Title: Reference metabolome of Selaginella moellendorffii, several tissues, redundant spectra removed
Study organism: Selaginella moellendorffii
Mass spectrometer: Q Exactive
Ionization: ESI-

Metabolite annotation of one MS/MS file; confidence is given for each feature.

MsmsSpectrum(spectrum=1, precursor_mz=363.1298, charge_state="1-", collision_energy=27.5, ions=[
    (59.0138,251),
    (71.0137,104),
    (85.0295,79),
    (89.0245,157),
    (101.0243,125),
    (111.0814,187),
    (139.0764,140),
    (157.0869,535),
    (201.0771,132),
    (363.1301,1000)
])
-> Ion C15H23O10-, likely [M-H]- of C15H24O10; structure open.
Peaks:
- m/z 363.1301 C15H23O10- (precursor)
- m/z 201.0771 C9H13O5-
- m/z 157.0869 C8H13O3-
- m/z 139.0764 C8H11O2-
- m/z 111.0814 C7H11O-
- m/z 101.0243 C4H5O3-
- m/z 89.0245 C3H5O3-
- m/z 85.0295 C4H5O2-
- m/z 71.0137 C3H3O2-
- m/z 59.0138 C2H3O2-
Structure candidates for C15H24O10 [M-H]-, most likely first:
- O=C(O)C1(C(=O)O)CC(CCCOC2OC(CO)C(O)C(O)C2O)C1, p=15%
- not listed, p=85%

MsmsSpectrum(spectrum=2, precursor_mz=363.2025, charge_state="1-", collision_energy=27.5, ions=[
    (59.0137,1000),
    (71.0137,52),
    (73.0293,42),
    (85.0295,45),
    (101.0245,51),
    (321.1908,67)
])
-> Ion formula C17H31O8-; adduct and structure open.
Peaks:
- m/z 101.0245 C4H5O3-
- m/z 85.0295 C4H5O2-
- m/z 73.0293 C3H5O2-
- m/z 71.0137 C3H3O2-
- m/z 59.0137 C2H3O2-

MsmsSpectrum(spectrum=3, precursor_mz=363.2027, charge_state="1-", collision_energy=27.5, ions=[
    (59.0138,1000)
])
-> Ion formula C17H31O8-; adduct and structure open.
Peaks:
- m/z 59.0138 C2H3O2-

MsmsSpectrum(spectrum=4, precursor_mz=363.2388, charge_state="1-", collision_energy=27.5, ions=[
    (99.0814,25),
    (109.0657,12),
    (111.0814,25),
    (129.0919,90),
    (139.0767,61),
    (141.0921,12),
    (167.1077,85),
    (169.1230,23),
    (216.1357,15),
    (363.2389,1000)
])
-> Ion formula probably C18H35O7-.
Peaks:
- m/z 363.2389 C18H35O7- (precursor)
- m/z 169.1230 C10H17O2-
- m/z 167.1077 C10H15O2-
- m/z 141.0921 C8H13O2-
- m/z 139.0767 C8H11O2-
- m/z 129.0919 C7H13O2-
- m/z 111.0814 C7H11O-
- m/z 109.0657 C7H9O-
- m/z 99.0814 C6H11O-
Structure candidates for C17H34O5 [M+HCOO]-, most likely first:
- methyl 9,10,16-trihydroxyhexadecanoate, COC(=O)CCCCCCCC(O)C(O)CCCCCCO, p=30%
- not listed, p=70%

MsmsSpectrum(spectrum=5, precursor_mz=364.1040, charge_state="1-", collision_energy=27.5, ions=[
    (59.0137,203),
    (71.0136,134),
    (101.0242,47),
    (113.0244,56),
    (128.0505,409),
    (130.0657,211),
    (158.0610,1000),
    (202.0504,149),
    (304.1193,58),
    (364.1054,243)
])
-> Ion C17H18NO8-, likely [M-H]- of C17H19NO8; structure open.
Peaks:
- m/z 364.1054 C17H18NO8- (precursor)
- m/z 202.0504 C11H8NO3-
- m/z 158.0610 C10H8NO-
- m/z 130.0657 C9H8N-
- m/z 128.0505 C9H6N-
- m/z 113.0244 C5H5O3-
- m/z 101.0242 C4H5O3-
- m/z 71.0136 C3H3O2-
- m/z 59.0137 C2H3O2-

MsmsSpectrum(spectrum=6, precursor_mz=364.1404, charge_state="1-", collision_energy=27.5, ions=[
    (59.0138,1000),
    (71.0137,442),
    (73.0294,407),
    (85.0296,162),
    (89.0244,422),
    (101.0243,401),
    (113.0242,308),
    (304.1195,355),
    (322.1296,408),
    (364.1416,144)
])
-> Ion formula C18H22NO7-; adduct and structure open. Likely class: Indoles and derivatives.
Peaks:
- m/z 364.1416 C18H22NO7- (precursor)
- m/z 322.1296 C16H20NO6-
- m/z 304.1195 C16H18NO5-
- m/z 113.0242 C5H5O3-
- m/z 101.0243 C4H5O3-
- m/z 89.0244 C3H5O3-
- m/z 85.0296 C4H5O2-
- m/z 73.0294 C3H5O2-
- m/z 71.0137 C3H3O2-
- m/z 59.0138 C2H3O2-

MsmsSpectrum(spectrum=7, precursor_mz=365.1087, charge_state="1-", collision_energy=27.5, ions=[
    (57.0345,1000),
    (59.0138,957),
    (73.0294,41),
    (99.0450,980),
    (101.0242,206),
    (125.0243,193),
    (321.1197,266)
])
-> Ion formula C14H21O11-; adduct and structure open.
Peaks:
- m/z 321.1197 C13H21O9-
- m/z 125.0243 C6H5O3-
- m/z 101.0242 C4H5O3-
- m/z 99.0450 C5H7O2-
- m/z 73.0294 C3H5O2-
- m/z 59.0138 C2H3O2-
- m/z 57.0345 C3H5O-

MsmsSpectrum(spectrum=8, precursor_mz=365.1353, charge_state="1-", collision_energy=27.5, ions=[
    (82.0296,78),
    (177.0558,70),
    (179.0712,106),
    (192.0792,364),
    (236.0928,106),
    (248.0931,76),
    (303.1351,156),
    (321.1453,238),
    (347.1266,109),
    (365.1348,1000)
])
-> Ion C17H21N2O7-, likely [M-H]- of C17H22N2O7; structure open. Likely class: Carboxylic acids and derivatives.
Peaks:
- m/z 365.1348 C17H21N2O7- (precursor)
- m/z 347.1266 C17H19N2O6-
- m/z 321.1453 C16H21N2O5-
- m/z 303.1351 C16H19N2O4-
- m/z 248.0931 C13H14NO4-
- m/z 236.0928 C12H14NO4-
- m/z 192.0792 C11H12O3-•
- m/z 179.0712 C10H11O3-
- m/z 177.0558 C10H9O3-
- m/z 82.0296 C4H4NO-
Structure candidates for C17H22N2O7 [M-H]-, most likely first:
- COc1cc(C=CC(=O)NC(CCC(N)=O)C(=O)O)cc(OC)c1OC (in silico), p=20%
- not listed, p=80%

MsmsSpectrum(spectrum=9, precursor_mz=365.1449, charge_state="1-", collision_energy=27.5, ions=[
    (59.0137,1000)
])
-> Ion formula C15H25O10-; adduct and structure open.
Peaks:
- m/z 59.0137 C2H3O2-

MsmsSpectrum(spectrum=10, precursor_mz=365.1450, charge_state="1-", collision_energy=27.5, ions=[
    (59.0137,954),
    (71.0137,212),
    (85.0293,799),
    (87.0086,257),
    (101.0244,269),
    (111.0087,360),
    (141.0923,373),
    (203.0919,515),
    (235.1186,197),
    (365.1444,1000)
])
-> Ion C15H25O10-, likely [M-H]- of C15H26O10; structure open.
Peaks:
- m/z 365.1444 C15H25O10- (precursor)
- m/z 235.1186 C10H19O6-
- m/z 203.0919 C9H15O5-
- m/z 141.0923 C8H13O2-
- m/z 111.0087 C5H3O3-
- m/z 101.0244 C4H5O3-
- m/z 87.0086 C3H3O3-
- m/z 85.0293 C4H5O2-
- m/z 71.0137 C3H3O2-
- m/z 59.0137 C2H3O2-

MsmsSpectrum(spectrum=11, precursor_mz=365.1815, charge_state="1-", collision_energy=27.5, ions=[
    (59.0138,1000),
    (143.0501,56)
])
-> Ion C16H29O9-, likely [M-H]- of C16H30O9; structure open.
Peaks:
- m/z 143.0501 C10H7O-
- m/z 59.0138 C2H3O2-

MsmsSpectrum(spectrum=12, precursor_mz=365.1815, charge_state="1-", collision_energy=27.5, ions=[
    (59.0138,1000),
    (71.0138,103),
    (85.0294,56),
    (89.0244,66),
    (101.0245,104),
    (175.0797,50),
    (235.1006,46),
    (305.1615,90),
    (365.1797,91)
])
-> Ion C16H29O9-, likely [M-H]- of C16H30O9; structure open. Likely class: Fatty Acyls.
Peaks:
- m/z 365.1797 C16H29O9- (precursor)
- m/z 305.1615 C14H25O7-
- m/z 101.0245 C4H5O3-
- m/z 89.0244 C3H5O3-
- m/z 85.0294 C4H5O2-
- m/z 71.0138 C3H3O2-
- m/z 59.0138 C2H3O2-

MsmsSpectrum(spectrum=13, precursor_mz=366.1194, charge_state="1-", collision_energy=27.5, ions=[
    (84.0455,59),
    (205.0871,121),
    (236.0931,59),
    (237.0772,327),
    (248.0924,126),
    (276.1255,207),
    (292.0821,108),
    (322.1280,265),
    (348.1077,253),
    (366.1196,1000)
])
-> Ion formula C17H20NO8-; adduct and structure open. Likely class: Carboxylic acids and derivatives.
Peaks:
- m/z 366.1196 C17H20NO8- (precursor)
- m/z 276.1255 C15H18NO4-
- m/z 248.0924 C13H14NO4-
- m/z 237.0772 C12H13O5-
- m/z 236.0931 C12H14NO4-
- m/z 205.0871 C12H13O3-
- m/z 84.0455 C4H6NO-

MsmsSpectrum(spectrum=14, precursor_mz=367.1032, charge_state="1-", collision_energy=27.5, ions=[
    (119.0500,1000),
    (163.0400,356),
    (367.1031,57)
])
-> Ion C17H19O9-, likely [M-H]- of C17H20O9; structure open. Likely class: Organooxygen compounds.
Peaks:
- m/z 367.1031 C17H19O9- (precursor)
- m/z 163.0400 C9H7O3-
- m/z 119.0500 C8H7O-

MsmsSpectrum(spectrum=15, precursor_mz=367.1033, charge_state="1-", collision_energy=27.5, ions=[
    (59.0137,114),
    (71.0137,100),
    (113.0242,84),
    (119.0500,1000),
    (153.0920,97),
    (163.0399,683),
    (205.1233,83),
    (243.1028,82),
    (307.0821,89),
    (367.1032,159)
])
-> Ion C17H19O9-, likely [M-H]- of C17H20O9; structure open. Likely class: Organooxygen compounds.
Peaks:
- m/z 367.1032 C17H19O9- (precursor)
- m/z 307.0821 C15H15O7-
- m/z 243.1028 C15H15O3-
- m/z 205.1233 C13H17O2-
- m/z 163.0399 C9H7O3-
- m/z 153.0920 C9H13O2-
- m/z 119.0500 C8H7O-
- m/z 113.0242 C5H5O3-
- m/z 71.0137 C3H3O2-
- m/z 59.0137 C2H3O2-

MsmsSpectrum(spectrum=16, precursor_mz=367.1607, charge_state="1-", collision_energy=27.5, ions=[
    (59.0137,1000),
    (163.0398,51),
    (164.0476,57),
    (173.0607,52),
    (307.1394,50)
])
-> Ion formula C15H27O10-; adduct and structure open.
Peaks:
- m/z 307.1394 C13H23O8-
- m/z 173.0607 C11H9O2-
- m/z 163.0398 C9H7O3-
- m/z 59.0137 C2H3O2-
Structure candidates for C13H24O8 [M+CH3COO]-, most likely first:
- CC(=O)OC(C)CC(C)OC1OC(CO)C(O)C(O)C1O (in silico), p=9%
- CC(=O)OCC1OC(OC(C)CC(C)O)C(O)C(O)C1O (in silico), p=5%
- not listed, p=86%

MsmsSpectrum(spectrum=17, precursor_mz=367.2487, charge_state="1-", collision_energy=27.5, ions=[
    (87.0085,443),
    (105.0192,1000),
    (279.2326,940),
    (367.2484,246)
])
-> Ion formula C21H35O5-; adduct and structure open. Likely class: Fatty Acyls.
Peaks:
- m/z 367.2484 C21H35O5- (precursor)
- m/z 279.2326 C18H31O2-
- m/z 105.0192 C3H5O4-
- m/z 87.0085 C3H3O3-

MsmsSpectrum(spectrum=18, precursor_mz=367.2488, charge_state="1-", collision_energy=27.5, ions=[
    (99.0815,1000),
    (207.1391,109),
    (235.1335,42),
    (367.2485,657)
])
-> Ion formula C21H35O5-; adduct and structure open.
Peaks:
- m/z 367.2485 C21H35O5- (precursor)
- m/z 235.1335 C14H19O3-
- m/z 207.1391 C13H19O2-
- m/z 99.0815 C6H11O-

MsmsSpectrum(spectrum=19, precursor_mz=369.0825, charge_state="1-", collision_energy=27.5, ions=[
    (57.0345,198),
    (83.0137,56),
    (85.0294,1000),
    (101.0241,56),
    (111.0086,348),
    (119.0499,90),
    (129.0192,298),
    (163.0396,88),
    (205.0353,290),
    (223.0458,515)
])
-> Ion C16H17O10-, likely [M-H]- of C16H18O10; structure open.
Peaks:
- m/z 223.0458 C7H11O8-
- m/z 205.0353 C7H9O7-
- m/z 163.0396 C9H7O3-
- m/z 129.0192 C5H5O4-
- m/z 119.0499 C8H7O-
- m/z 111.0086 C5H3O3-
- m/z 101.0241 C4H5O3-
- m/z 85.0294 C4H5O2-
- m/z 83.0137 C4H3O2-
- m/z 57.0345 C3H5O-
Structure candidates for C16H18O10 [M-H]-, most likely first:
- COC(C(O)C(=O)O)C(O)C(OC(=O)C=Cc1ccc(O)cc1)C(=O)O (in silico), p=9%
- COC(C(OC(=O)C=Cc1ccc(O)cc1)C(=O)O)C(O)C(O)C(=O)O (in silico), p=4%
- not listed, p=87%

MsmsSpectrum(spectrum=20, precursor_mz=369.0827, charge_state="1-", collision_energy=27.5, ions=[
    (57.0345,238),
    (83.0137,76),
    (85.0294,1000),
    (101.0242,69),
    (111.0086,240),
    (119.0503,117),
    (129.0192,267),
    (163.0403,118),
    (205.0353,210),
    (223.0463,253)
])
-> Ion C16H17O10-, likely [M-H]- of C16H18O10; structure open.
Peaks:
- m/z 223.0463 C7H11O8-
- m/z 205.0353 C7H9O7-
- m/z 163.0403 C9H7O3-
- m/z 129.0192 C5H5O4-
- m/z 119.0503 C8H7O-
- m/z 111.0086 C5H3O3-
- m/z 101.0242 C4H5O3-
- m/z 85.0294 C4H5O2-
- m/z 83.0137 C4H3O2-
- m/z 57.0345 C3H5O-
Structure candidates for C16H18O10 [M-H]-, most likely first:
- COC(C(O)C(=O)O)C(O)C(OC(=O)C=Cc1ccc(O)cc1)C(=O)O (in silico), p=9%
- COC(C(OC(=O)C=Cc1ccc(O)cc1)C(=O)O)C(O)C(O)C(=O)O (in silico), p=4%
- not listed, p=87%
